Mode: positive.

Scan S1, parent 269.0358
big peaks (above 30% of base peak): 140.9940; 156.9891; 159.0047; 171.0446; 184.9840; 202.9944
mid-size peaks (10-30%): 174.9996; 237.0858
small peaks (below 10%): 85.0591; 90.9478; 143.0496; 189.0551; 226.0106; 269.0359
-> Unassigned. Retention time: 0.8 min.

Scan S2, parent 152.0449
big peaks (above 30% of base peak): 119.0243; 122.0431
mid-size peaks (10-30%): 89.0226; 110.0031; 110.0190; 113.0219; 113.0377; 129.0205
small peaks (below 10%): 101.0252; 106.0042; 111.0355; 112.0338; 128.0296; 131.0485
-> No annotation. Retention time: 0.8 min.

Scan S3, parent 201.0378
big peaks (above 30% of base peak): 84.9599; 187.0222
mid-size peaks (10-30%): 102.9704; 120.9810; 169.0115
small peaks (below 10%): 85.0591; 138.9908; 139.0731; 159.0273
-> No confident match or formula. Retention time: 0.8 min.

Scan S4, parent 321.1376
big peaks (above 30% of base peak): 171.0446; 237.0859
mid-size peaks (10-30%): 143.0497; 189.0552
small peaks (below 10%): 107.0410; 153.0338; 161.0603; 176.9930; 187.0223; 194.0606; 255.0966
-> Not annotated. Retention time: 0.8 min.

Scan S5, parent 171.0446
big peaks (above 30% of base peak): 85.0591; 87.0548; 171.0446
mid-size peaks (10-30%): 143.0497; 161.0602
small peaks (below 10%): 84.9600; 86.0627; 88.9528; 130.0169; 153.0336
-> No annotation. Retention time: 0.8 min.

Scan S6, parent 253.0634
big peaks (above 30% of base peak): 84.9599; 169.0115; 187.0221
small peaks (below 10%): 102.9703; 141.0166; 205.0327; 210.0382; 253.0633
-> Not annotated. Retention time: 0.8 min.

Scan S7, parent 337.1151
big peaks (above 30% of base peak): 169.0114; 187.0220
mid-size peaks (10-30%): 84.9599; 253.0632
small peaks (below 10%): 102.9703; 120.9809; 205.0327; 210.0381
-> Unassigned. Retention time: 0.8 min.

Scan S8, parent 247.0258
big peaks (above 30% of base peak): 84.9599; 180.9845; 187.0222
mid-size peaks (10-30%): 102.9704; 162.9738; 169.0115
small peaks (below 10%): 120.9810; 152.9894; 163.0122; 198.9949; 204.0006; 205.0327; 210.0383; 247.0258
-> Unassigned. Retention time: 0.8 min.

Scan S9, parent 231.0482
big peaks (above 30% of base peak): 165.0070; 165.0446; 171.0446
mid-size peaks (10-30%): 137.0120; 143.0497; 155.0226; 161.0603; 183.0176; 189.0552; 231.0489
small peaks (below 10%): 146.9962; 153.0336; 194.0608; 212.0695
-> Not annotated. Retention time: 0.8 min.

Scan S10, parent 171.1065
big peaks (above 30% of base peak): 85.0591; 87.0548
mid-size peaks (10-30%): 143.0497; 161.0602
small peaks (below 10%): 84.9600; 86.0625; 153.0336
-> Not annotated. Retention time: 0.8 min.

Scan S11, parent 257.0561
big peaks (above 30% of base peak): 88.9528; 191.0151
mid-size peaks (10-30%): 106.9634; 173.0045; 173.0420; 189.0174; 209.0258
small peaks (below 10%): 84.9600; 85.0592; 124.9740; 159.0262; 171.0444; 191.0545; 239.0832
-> Not annotated. Retention time: 0.9 min.

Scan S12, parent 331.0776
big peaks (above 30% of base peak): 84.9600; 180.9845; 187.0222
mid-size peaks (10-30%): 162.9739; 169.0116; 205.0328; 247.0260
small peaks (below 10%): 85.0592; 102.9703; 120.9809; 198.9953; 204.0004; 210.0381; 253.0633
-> Unassigned. Retention time: 0.9 min.

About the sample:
Source given for the study: environmental samples
Acquired on: Q Exactive
Material: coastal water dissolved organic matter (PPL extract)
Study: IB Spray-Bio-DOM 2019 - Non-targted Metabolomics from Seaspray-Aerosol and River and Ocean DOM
